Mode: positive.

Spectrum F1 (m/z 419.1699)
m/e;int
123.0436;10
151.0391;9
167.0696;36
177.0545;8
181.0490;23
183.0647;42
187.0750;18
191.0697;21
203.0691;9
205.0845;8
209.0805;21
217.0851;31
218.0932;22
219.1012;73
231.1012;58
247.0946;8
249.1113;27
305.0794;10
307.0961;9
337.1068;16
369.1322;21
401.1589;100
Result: Ion formula C22H27O8+; adduct and structure open. Estimated probability 1.00. Retention 4.7 min.
Fragment ions: 123.0436 = C7H7O2+; 151.0391 = C8H7O3+; 167.0696 = C9H11O3+; 177.0545 = C10H9O3+; 181.0490 = C9H9O4+; 183.0647 = C9H11O4+; 187.0750 = C12H11O2+; 191.0697 = C11H11O3+; 203.0691 = C12H11O3+; 205.0845 = C12H13O3+; 209.0805 = C11H13O4+; 217.0851 = C13H13O3+; 218.0932 = C13H14O3+•; 219.1012 = C13H15O3+; 231.1012 = C14H15O3+ (C8H12O5 lost); 249.1113 = C14H17O4+ (C8H10O4 lost); 305.0794 = C19H13O4+ (C3H14O4 lost); 307.0961 = C19H15O4+ (C3H12O4 lost); 337.1068 = C20H17O5+ (C2H10O3 lost); 369.1322 = C21H21O6+ (CH6O2 lost); 401.1589 = C22H25O7+ (H2O lost)

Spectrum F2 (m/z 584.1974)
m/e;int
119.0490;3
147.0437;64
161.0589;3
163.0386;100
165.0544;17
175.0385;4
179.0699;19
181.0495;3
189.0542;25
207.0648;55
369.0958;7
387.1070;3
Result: Ion C26H34NO14+, likely [M+NH4]+ of C26H30O14; structure open. Likely class: Prenol lipids. Estimated probability 1.00. Retention 4.7 min.
Candidates for C26H30O14 [M+NH4]+, with the chance of each: 10-O-Caffeoyl-6-epiferetoside, COC(=O)C1=COC(OC2OC(CO)C(O)C(O)C2O)C2C(COC(=O)C=Cc3ccc(O)c(O)c3)=CC(O)C12 0.22; COC(=O)C1=COC(OC2OC(CO)C(O)C(O)C2O)C2C(CO)=CC(OC(=O)C=Cc3ccc(O)c(O)c3)C12 (in silico) 0.09; COC(=O)C1=COC(OC2OC(CO)C(O)C(O)C2O)C2C1C=CC2(O)COC(=O)C=Cc1ccc(O)c(O)c1 (in silico) 0.06; something else 0.63
Fragment ions: 147.0437 = C9H7O2+; 163.0386 = C9H7O3+; 165.0544 = C9H9O3+; 175.0385 = C10H7O3+; 179.0699 = C10H11O3+; 189.0542 = C11H9O3+; 207.0648 = C11H11O4+

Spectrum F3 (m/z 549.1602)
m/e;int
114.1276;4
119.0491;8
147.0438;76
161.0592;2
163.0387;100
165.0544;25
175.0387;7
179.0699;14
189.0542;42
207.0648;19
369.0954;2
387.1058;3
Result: Ion formula C26H29O13+; adduct and structure open. Likely class: Prenol lipids. Estimated probability 1.00. Retention 4.7 min.
Fragment ions: 119.0491 = C8H7O+; 147.0438 = C9H7O2+; 163.0387 = C9H7O3+; 165.0544 = C9H9O3+; 175.0387 = C10H7O3+; 179.0699 = C10H11O3+; 189.0542 = C11H9O3+; 207.0648 = C11H11O4+

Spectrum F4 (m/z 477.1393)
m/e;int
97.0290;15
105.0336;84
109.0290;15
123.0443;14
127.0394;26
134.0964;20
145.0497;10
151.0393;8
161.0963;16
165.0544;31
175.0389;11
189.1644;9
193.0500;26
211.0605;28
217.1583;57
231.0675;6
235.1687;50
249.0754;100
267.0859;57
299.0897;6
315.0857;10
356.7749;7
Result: Ion C23H25O11+, likely [M+H]+ of C23H24O11; structure open. Likely class: Prenol lipids. Estimated probability 0.83. Retention 4.7 min.
Fragment ions: 97.0290 = C5H5O2+; 105.0336 = C7H5O+; 109.0290 = C6H5O2+; 123.0443 = C7H7O2+; 127.0394 = C6H7O3+; 145.0497 = C6H9O4+; 151.0393 = C8H7O3+; 161.0963 = C11H13O+; 165.0544 = C9H9O3+; 175.0389 = C10H7O3+; 193.0500 = C10H9O4+; 211.0605 = C10H11O5+; 217.1583 = C15H21O+; 249.0754 = C13H13O5+; 267.0859 = C13H15O6+; 299.0897 = C17H15O5+ (C6H10O6 lost); 315.0857 = C17H15O6+ (C6H10O5 lost)

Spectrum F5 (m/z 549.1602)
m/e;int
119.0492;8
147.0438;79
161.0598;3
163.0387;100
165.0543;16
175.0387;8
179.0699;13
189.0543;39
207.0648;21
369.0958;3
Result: Ion formula C26H29O13+; adduct and structure open. Likely class: Prenol lipids. Estimated probability 1.00. Retention 4.8 min.
Fragment ions: 119.0492 = C8H7O+; 147.0438 = C9H7O2+; 163.0387 = C9H7O3+; 165.0543 = C9H9O3+; 175.0387 = C10H7O3+; 179.0699 = C10H11O3+; 189.0543 = C11H9O3+; 207.0648 = C11H11O4+

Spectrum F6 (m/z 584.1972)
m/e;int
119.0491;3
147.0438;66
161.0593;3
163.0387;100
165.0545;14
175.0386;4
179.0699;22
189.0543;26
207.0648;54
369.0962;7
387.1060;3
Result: Ion C26H34NO14+, likely [M+NH4]+ of C26H30O14; structure open. Likely class: Prenol lipids. Estimated probability 1.00. Retention 4.8 min.
Candidates for C26H30O14 [M+NH4]+, with the chance of each: 10-O-Caffeoyl-6-epiferetoside, COC(=O)C1=COC(OC2OC(CO)C(O)C(O)C2O)C2C(COC(=O)C=Cc3ccc(O)c(O)c3)=CC(O)C12 0.22; COC(=O)C1=COC(OC2OC(CO)C(O)C(O)C2O)C2C(CO)=CC(OC(=O)C=Cc3ccc(O)c(O)c3)C12 (in silico) 0.09; COC(=O)C1=COC(OC2OC(CO)C(O)C(O)C2O)C2C1C=CC2(O)COC(=O)C=Cc1ccc(O)c(O)c1 (in silico) 0.06; something else 0.63
Fragment ions: 147.0438 = C9H7O2+; 163.0387 = C9H7O3+; 165.0545 = C9H9O3+; 175.0386 = C10H7O3+; 179.0699 = C10H11O3+; 189.0543 = C11H9O3+; 207.0648 = C11H11O4+

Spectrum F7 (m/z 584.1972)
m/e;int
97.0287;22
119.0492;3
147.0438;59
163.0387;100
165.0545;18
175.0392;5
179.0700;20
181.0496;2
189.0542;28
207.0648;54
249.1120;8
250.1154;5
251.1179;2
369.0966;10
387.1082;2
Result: Ion C26H34NO14+, likely [M+NH4]+ of C26H30O14; structure open. Likely class: Prenol lipids. Estimated probability 0.99. Retention 4.8 min.
Candidates for C26H30O14 [M+NH4]+, with the chance of each: 10-O-Caffeoyl-6-epiferetoside, COC(=O)C1=COC(OC2OC(CO)C(O)C(O)C2O)C2C(COC(=O)C=Cc3ccc(O)c(O)c3)=CC(O)C12 0.22; COC(=O)C1=COC(OC2OC(CO)C(O)C(O)C2O)C2C(CO)=CC(OC(=O)C=Cc3ccc(O)c(O)c3)C12 (in silico) 0.09; COC(=O)C1=COC(OC2OC(CO)C(O)C(O)C2O)C2C1C=CC2(O)COC(=O)C=Cc1ccc(O)c(O)c1 (in silico) 0.06; something else 0.63
Fragment ions: 97.0287 = C5H5O2+; 147.0438 = C9H7O2+; 163.0387 = C9H7O3+; 165.0545 = C9H9O3+; 175.0392 = C10H7O3+; 179.0700 = C10H11O3+; 189.0542 = C11H9O3+; 207.0648 = C11H11O4+; 249.1120 = C14H17O4+

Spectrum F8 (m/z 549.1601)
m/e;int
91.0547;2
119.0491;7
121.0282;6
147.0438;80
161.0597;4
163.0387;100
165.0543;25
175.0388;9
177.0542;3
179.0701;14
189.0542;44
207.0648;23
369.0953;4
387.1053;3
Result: Ion formula C26H29O13+; adduct and structure open. Likely class: Prenol lipids. Estimated probability 1.00. Retention 4.8 min.
Fragment ions: 119.0491 = C8H7O+; 121.0282 = C7H5O2+; 147.0438 = C9H7O2+; 163.0387 = C9H7O3+; 165.0543 = C9H9O3+; 175.0388 = C10H7O3+; 179.0701 = C10H11O3+; 189.0542 = C11H9O3+; 207.0648 = C11H11O4+; 369.0953 = C20H17O7+ (C6H12O6 lost)

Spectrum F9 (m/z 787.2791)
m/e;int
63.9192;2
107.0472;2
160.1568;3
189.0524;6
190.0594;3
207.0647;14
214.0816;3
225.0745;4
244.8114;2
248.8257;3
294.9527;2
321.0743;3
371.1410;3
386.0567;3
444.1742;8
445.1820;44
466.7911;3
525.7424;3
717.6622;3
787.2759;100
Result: Unknown. Retention 4.8 min.

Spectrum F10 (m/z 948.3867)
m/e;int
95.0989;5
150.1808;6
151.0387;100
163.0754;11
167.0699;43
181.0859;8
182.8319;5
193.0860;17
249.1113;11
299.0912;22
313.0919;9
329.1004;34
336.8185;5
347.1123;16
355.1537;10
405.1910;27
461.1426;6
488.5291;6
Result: Unknown. Retention 4.8 min.

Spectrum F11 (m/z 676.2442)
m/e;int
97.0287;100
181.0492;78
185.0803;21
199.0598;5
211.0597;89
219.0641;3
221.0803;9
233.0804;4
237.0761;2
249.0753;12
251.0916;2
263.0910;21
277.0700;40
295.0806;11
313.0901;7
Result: Ion C29H42NO17+, likely [M+NH4]+ of C29H38O17; structure open. Likely class: Tannins. Estimated probability 0.99. Retention 4.8 min.
Candidates for C29H38O17 [M+NH4]+, with the chance of each: 5''-O-Syringoylkelampayoside A, COc1cc(C(=O)OCC2(O)COC(OCC3OC(Oc4cc(OC)c(OC)c(OC)c4)C(O)C(O)C3O)C2O)cc(OC)c1O 0.13; COc1cc(C(=O)OCC2(O)COC(OCC3OC(Oc4c(OC)cc(CO)cc4OC)C(O)C(O)C3O)C2O)cc(OC)c1O 0.09; Albibrissinoside A, COc1cc(C(=O)OCC2(O)COC(OC3C(Oc4cc(OC)c(OC)c(OC)c4)OC(CO)C(O)C3O)C2O)cc(OC)c1O 0.04; COc1cc(C(=O)OCC2(O)COC(OC3C(CO)OC(Oc4cc(OC)c(OC)c(OC)c4)C(O)C3O)C2O)cc(OC)c1O 0.03; something else 0.71
Fragment ions: 97.0287 = C5H5O2+; 181.0492 = C9H9O4+; 185.0803 = C9H13O4+; 199.0598 = C9H11O5+; 211.0597 = C10H11O5+; 221.0803 = C12H13O4+; 233.0804 = C13H13O4+; 249.0753 = C13H13O5+; 263.0910 = C14H15O5+; 277.0700 = C14H13O6+; 295.0806 = C14H15O7+; 313.0901 = C14H17O8+

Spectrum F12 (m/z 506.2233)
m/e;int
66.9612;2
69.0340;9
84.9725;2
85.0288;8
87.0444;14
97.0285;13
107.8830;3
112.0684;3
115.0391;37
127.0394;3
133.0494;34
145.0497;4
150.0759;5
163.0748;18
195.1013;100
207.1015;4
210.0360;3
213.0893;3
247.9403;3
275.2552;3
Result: Ion C22H36NO12+, likely [M+NH4]+ of C22H32O12; structure open. Likely class: Organooxygen compounds. Estimated probability 0.97. Retention 4.8 min.
Candidates for C22H32O12 [M+NH4]+, with the chance of each: C=CCc1cc(OC)c(OC2OC(COC3OCC(O)(CO)C3O)C(O)C(O)C2O)c(OC)c1 (in silico) 0.19; something else 0.81
Fragment ions: 69.0340 = C4H5O+; 85.0288 = C4H5O2+; 87.0444 = C4H7O2+; 97.0285 = C5H5O2+; 115.0391 = C5H7O3+; 133.0494 = C5H9O4+; 150.0759 = C5H12NO4+; 163.0748 = C10H11O2+; 195.1013 = C11H15O3+

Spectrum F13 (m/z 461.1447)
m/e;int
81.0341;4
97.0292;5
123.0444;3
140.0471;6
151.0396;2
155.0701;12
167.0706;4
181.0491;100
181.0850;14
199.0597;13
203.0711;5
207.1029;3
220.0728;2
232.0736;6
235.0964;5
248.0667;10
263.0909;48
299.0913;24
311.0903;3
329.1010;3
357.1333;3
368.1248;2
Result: Ion formula C23H25O10+; adduct and structure open. Estimated probability 0.97. Retention 4.8 min.
Fragment ions: 97.0292 = C5H5O2+; 155.0701 = C8H11O3+; 181.0491 = C9H9O4+; 181.0850 = C10H13O3+; 199.0597 = C9H11O5+; 235.0964 = C13H15O4+; 263.0909 = C14H15O5+ (C9H10O5 lost); 299.0913 = C17H15O5+ (C6H10O5 lost)

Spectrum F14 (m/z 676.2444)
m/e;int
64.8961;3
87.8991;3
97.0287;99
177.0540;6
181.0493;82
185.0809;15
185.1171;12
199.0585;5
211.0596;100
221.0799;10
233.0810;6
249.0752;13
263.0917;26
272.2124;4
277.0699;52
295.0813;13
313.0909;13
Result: Ion C29H42NO17+, likely [M+NH4]+ of C29H38O17; structure open. Likely class: Tannins. Estimated probability 0.99. Retention 4.8 min.
Candidates for C29H38O17 [M+NH4]+, with the chance of each: 5''-O-Syringoylkelampayoside A, COc1cc(C(=O)OCC2(O)COC(OCC3OC(Oc4cc(OC)c(OC)c(OC)c4)C(O)C(O)C3O)C2O)cc(OC)c1O 0.13; COc1cc(C(=O)OCC2(O)COC(OCC3OC(Oc4c(OC)cc(CO)cc4OC)C(O)C(O)C3O)C2O)cc(OC)c1O 0.09; Albibrissinoside A, COc1cc(C(=O)OCC2(O)COC(OC3C(Oc4cc(OC)c(OC)c(OC)c4)OC(CO)C(O)C3O)C2O)cc(OC)c1O 0.04; COc1cc(C(=O)OCC2(O)COC(OC3C(CO)OC(Oc4cc(OC)c(OC)c(OC)c4)C(O)C3O)C2O)cc(OC)c1O 0.03; something else 0.71
Fragment ions: 97.0287 = C5H5O2+; 177.0540 = C10H9O3+; 181.0493 = C9H9O4+; 185.0809 = C9H13O4+; 185.1171 = C10H17O3+; 211.0596 = C10H11O5+; 221.0799 = C12H13O4+; 233.0810 = C13H13O4+; 249.0752 = C13H13O5+; 263.0917 = C14H15O5+; 277.0699 = C14H13O6+; 295.0813 = C14H15O7+; 313.0909 = C14H17O8+

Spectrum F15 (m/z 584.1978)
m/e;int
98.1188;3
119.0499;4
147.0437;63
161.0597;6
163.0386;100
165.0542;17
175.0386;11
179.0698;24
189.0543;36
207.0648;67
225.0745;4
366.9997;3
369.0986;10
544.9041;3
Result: Ion C26H34NO14+, likely [M+NH4]+ of C26H30O14; structure open. Estimated probability 1.00. Retention 4.9 min.
Candidates for C26H30O14 [M+NH4]+, with the chance of each: 10-O-Caffeoyl-6-epiferetoside, COC(=O)C1=COC(OC2OC(CO)C(O)C(O)C2O)C2C(COC(=O)C=Cc3ccc(O)c(O)c3)=CC(O)C12 0.22; COC(=O)C1=COC(OC2OC(CO)C(O)C(O)C2O)C2C(CO)=CC(OC(=O)C=Cc3ccc(O)c(O)c3)C12 (in silico) 0.09; COC(=O)C1=COC(OC2OC(CO)C(O)C(O)C2O)C2C1C=CC2(O)COC(=O)C=Cc1ccc(O)c(O)c1 (in silico) 0.06; something else 0.63
Fragment ions: 147.0437 = C9H7O2+; 161.0597 = C10H9O2+; 163.0386 = C9H7O3+; 165.0542 = C9H9O3+; 175.0386 = C10H7O3+; 179.0698 = C10H11O3+; 189.0543 = C11H9O3+; 207.0648 = C11H11O4+

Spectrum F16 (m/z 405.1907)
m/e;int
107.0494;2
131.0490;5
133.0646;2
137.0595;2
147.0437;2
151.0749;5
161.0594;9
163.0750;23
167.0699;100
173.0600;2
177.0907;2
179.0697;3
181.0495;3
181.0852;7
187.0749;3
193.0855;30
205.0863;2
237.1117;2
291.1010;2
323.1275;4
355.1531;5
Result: Ion formula C22H29O7+; adduct and structure open. Estimated probability 1.00. Retention 4.9 min.
Fragment ions: 131.0490 = C9H7O+; 151.0749 = C9H11O2+; 161.0594 = C10H9O2+; 163.0750 = C10H11O2+; 167.0699 = C9H11O3+; 181.0852 = C10H13O3+; 193.0855 = C11H13O3+; 355.1531 = C21H23O5+ (CH6O2 lost)

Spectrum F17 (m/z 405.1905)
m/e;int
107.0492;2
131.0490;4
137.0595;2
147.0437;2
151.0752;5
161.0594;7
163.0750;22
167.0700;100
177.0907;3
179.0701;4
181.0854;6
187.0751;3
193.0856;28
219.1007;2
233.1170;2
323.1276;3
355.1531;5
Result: Ion formula C22H29O7+; adduct and structure open. Estimated probability 1.00. Retention 4.9 min.
Fragment ions: 151.0752 = C9H11O2+; 161.0594 = C10H9O2+; 163.0750 = C10H11O2+; 167.0700 = C9H11O3+; 181.0854 = C10H13O3+; 193.0856 = C11H13O3+; 355.1531 = C21H23O5+ (CH6O2 lost)

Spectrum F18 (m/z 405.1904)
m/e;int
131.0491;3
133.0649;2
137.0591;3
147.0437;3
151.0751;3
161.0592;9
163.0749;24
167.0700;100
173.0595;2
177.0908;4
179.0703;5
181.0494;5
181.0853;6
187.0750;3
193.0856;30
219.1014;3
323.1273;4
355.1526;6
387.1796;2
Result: Ion formula C22H29O7+; adduct and structure open. Estimated probability 1.00. Retention 4.9 min.
Fragment ions: 161.0592 = C10H9O2+; 163.0749 = C10H11O2+; 167.0700 = C9H11O3+; 177.0908 = C11H13O2+; 179.0703 = C10H11O3+; 181.0494 = C9H9O4+; 181.0853 = C10H13O3+; 193.0856 = C11H13O3+; 355.1526 = C21H23O5+ (CH6O2 lost)

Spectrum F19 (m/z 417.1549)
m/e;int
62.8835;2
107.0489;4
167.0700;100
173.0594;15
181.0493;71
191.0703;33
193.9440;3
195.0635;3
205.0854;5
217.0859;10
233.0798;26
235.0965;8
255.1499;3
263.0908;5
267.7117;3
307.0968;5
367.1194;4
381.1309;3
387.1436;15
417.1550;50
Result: Ion formula C22H25O8+; adduct and structure open. Estimated probability 1.00. Retention 5.0 min.
Fragment ions: 107.0489 = C7H7O+; 167.0700 = C9H11O3+; 173.0594 = C11H9O2+; 181.0493 = C9H9O4+; 191.0703 = C11H11O3+; 205.0854 = C12H13O3+; 217.0859 = C13H13O3+; 233.0798 = C13H13O4+ (C9H12O4 lost); 235.0965 = C13H15O4+ (C9H10O4 lost); 263.0908 = C14H15O5+ (C8H10O3 lost); 307.0968 = C19H15O4+ (C3H10O4 lost); 387.1436 = C21H23O7+ (CH2O lost); 417.1550 = C22H25O8+ (precursor)

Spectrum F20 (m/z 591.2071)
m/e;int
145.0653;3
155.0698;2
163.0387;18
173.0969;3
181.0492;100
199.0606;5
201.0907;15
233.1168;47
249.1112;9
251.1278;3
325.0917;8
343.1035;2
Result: The ion is best explained as C29H35O13+. Retention 5.0 min.
Fragment ions: 163.0387 = C9H7O3+; 181.0492 = C9H9O4+; 199.0606 = C9H11O5+; 201.0907 = C13H13O2+; 233.1168 = C14H17O3+; 249.1112 = C14H17O4+; 325.0917 = C15H17O8+

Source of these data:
Sample origin: Gardenia jasminoides
Mass spectrometer: Orbitrap Fusion
Sample: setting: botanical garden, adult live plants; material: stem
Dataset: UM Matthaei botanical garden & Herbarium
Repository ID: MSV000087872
